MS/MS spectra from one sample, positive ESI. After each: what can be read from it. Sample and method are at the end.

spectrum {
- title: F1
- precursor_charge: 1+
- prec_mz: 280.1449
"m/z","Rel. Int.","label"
"58.0657","245","C3H8N+"
"195.0923","347","C13H11N2+ loss of C4H7NO"
"196.0957","48",""
"209.1078","84","C14H13N2+ loss of C3H5NO"
"221.1078","54","C15H13N2+ loss of C2H5NO"
"223.1234","46","C15H15N2+ loss of C2H3NO"
"250.1351","46","C16H16N3+ loss of CH2O"
"252.1499","338","C16H18N3+ loss of CO"
"253.1533","58",""
"280.1449","1000","C17H18N3O+ precursor"
}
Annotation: Ion C17H18N3O+, likely [M+H]+ of C17H17N3O; structure open. Estimated probability 0.94. It comes off at 3.1 min.
Chance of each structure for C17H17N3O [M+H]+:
  CN1CCN2c3ncccc3Cc3ccccc3C2C1=O: 50%
  other: 50%

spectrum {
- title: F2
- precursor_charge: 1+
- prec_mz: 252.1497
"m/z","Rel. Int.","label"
"80.9481","91",""
"84.0811","64","C5H10N+ loss of C11H8N2"
"90.9770","61",""
"91.8924","60",""
"148.1126","113","C10H14N+ loss of C6H4N2"
"190.0366","54",""
"195.0923","508","C13H11N2+ loss of C3H7N"
"209.1083","95","C14H13N2+ loss of C2H5N"
"211.0694","57",""
"252.1497","1000","C16H18N3+ precursor"
}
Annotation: Ion C16H18N3+, likely [M+H]+ of C16H17N3; structure open. Estimated probability 0.95. It comes off at 2.4 min.
Chance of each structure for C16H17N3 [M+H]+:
  N-demethylmirtazapine, c1ccc2c(c1)Cc1cccnc1N1CCNCC21: 39%
  Cc1cc2c3ccccc3nc-2c2n1C(C)NCC2: 9%
  2-(4-methylpiperazin-1-yl)benzo[cd]indole, CN1CCN(C2=Nc3cccc4cccc2c34)CC1: 5%
  other: 47%

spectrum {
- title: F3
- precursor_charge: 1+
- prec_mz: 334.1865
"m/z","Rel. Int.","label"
"154.1232","134","C9H16NO+ loss of C6H12O6"
"166.1230","402","C10H16NO+ loss of C5H12O6"
"196.1339","78","C11H18NO2+ loss of C4H10O5"
"250.1437","50","C14H20NO3+ loss of CH8O4"
"262.1447","209","C15H20NO3+ loss of H8O4"
"263.1478","56",""
"298.1656","150","C15H24NO5+ loss of 2 H2O"
"316.1760","1000","C15H26NO6+ loss of H2O"
"317.1794","171",""
"334.1867","596","C15H28NO7+ precursor"
}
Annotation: Ion C15H28NO7+, likely [M+H]+ of C15H27NO7; structure open. Estimated probability 0.91. It comes off at 1.2 min.

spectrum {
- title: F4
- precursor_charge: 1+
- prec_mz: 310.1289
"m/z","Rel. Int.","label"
"84.0445","192","C4H6NO+"
"120.0810","341","C8H10N+ loss of C7H10O6"
"136.0761","914","C8H10NO+ loss of C7H10O5"
"165.0549","1000","C9H9O3+ loss of C6H11NO3"
"166.0867","266","C9H12NO2+ loss of C6H8O4"
"182.0818","632","C9H12NO3+ loss of C6H8O3"
"202.0865","150","C12H12NO2+ loss of C3H8O4"
"264.1235","342","C14H18NO4+ loss of CH2O2"
"292.1186","416","C15H18NO5+ loss of H2O"
"310.1292","247","C15H20NO6+ precursor"
}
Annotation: Ion formula C15H20NO6+; adduct and structure open. Estimated probability 0.97. It comes off at 0.6 min.

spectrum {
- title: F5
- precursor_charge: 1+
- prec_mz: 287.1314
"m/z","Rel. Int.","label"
"90.9768","379",""
"165.0701","33",""
"166.0783","74",""
"201.0472","1000","C13H10Cl+ loss of C4H10N2"
"202.0506","136",""
"203.0444","161",""
"220.9349","129",""
}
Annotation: Best structure, with high confidence: 1-[(4-Chlorophenyl)phenylmethyl]piperazine, Clc1ccc(C(c2ccccc2)N2CCNCC2)cc1 (C17H19ClN2, [M+H]+). Estimated probability 0.97. It comes off at 3.8 min.
Chance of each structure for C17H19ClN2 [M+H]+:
  1-[(4-Chlorophenyl)phenylmethyl]piperazine, Clc1ccc(C(c2ccccc2)N2CCNCC2)cc1: 97%
  other: 3%

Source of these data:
Organism: Homo sapiens
Acquired on: Q Exactive
Material: serum
Title: U19 T1000 Serum Untargeted Metabolomics
Accession: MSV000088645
